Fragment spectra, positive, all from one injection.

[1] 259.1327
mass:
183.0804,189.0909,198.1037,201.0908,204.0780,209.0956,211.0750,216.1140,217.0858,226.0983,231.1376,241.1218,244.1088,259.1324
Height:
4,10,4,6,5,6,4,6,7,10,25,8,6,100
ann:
C13H11O+ (loss of C3H8O2),C12H13O2+ (loss of C4H6O),C14H14O+•,C13H13O2+ (loss of C3H6O),C12H12O3+•,C15H13O+ (loss of CH6O2),C14H11O2+ (loss of C2H8O),C14H16O2+•,C13H13O3+ (loss of C3H6),C15H14O2+•,C15H19O2+ (loss of CO),C16H17O2+ (loss of H2O),C15H16O3+•,C16H19O3+ (precursor)
ID: The ion is C16H19O3+. RT 6.1 min.

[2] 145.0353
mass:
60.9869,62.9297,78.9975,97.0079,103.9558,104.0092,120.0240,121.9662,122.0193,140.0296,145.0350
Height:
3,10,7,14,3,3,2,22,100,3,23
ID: Unknown. RT 6.4 min.

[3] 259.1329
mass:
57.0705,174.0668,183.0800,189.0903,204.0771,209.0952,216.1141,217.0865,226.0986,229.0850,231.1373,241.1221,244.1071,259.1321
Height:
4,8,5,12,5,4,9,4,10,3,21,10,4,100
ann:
C4H9+,C11H10O2+•,C13H11O+ (loss of C3H8O2),C12H13O2+ (loss of C4H6O),-,C15H13O+ (loss of CH6O2),C14H16O2+•,C13H13O3+ (loss of C3H6),C15H14O2+•,C14H13O3+ (loss of C2H6),C15H19O2+ (loss of CO),C16H17O2+ (loss of H2O),-,C16H19O3+ (precursor)
ID: The ion is C16H19O3+. RT 6.7 min.

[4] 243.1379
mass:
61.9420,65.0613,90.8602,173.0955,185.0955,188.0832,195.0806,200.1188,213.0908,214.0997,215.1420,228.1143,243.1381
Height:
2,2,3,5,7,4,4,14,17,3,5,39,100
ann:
-,-,-,C12H13O+ (loss of C4H6O),C13H13O+ (loss of C3H6O),C12H12O2+•,C14H11O+ (loss of C2H8O),C14H16O+•,C14H13O2+ (loss of C2H6),-,-,C15H16O2+•,C16H19O2+ (precursor)
ID: The ion is C16H19O2+. RT 8.0 min.

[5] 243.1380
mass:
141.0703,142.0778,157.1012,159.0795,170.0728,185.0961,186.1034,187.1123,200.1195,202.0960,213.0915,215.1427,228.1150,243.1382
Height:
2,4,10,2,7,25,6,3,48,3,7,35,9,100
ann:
C11H9+ (loss of C5H10O2),-,C12H13+ (loss of C4H6O2),-,C12H10O+•,C13H13O+ (loss of C3H6O),C13H14O+•,C13H15O+ (loss of C3H4O),C14H16O+•,-,C14H13O2+ (loss of C2H6),C15H19O+ (loss of CO),C15H16O2+•,C16H19O2+ (precursor)
ID: The ion is C16H19O2+. RT 8.6 min.

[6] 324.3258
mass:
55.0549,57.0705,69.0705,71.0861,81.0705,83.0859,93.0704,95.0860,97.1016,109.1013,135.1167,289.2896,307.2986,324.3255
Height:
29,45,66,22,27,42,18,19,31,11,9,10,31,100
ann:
C4H7+,C4H9+,C5H9+,C5H11+,C6H9+,C6H11+,C7H9+,C7H11+,C7H13+,C8H13+,C10H15+ (loss of C11H27NO),C21H37+ (loss of H2O + NH3),C21H39O+ (loss of NH3),C21H42NO+ (precursor)
ID: The ion is C21H42NO+. Likely class: Fatty Acyls. RT 8.9 min.

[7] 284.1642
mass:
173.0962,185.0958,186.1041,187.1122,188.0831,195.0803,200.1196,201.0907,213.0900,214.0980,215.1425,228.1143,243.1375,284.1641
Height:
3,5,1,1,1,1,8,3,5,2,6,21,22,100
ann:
C12H13O+ (loss of C6H9NO),C13H13O+ (loss of C5H9NO),-,C13H15O+ (loss of C5H7NO),-,C14H11O+ (loss of C4H11NO),C14H16O+•,C13H13O2+ (loss of C5H9N),-,C14H14O2+•,C15H19O+ (loss of C3H3NO),C15H16O2+•,C16H19O2+ (loss of C2H3N),C18H22NO2+ (precursor)
ID: The ion is C18H22NO2+. RT 8.9 min.

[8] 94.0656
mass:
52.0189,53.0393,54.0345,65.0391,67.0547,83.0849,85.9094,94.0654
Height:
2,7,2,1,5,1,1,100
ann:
C3H2N+ (loss of C3H6),C4H5+ (loss of C2H3N),C3H4N+ (loss of C3H4),C5H5+ (loss of CH3N),C5H7+ (loss of HCN),-,-,C6H8N+ (precursor)
ID: The ion is C6H8N+. RT 10.6 min.

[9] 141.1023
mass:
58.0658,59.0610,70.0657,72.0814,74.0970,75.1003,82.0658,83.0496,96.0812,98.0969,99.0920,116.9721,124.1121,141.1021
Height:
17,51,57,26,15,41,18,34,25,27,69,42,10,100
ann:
C3H8N+ (loss of C4H5NO),C2H7N2+ (loss of C5H6O),C4H8N+ (loss of C3H5NO),C4H10N+ (loss of C3H3NO),C4H12N+ (loss of C3HNO),-,C5H8N+ (loss of C2H5NO),C5H7O+ (loss of C2H6N2),C6H10N+ (loss of CH3NO),C6H12N+ (loss of HNCO),C5H11N2+ (loss of C2H2O),-,-,C7H13N2O+ (precursor)
ID: The ion is C7H13N2O+. RT 12.1 min.

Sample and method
Mass spectrometer: Q Exactive Plus
This injection: method: C18 reverse phase, positive mode, Q Exactive Plus; extract: methanol/dichloromethane/ethyl acetate/acetonitrile 1:1:1:1; setting: city: Norman; material: backyard soil; state: OK
Study: Universtiy of Oklahoma USA soils 2019
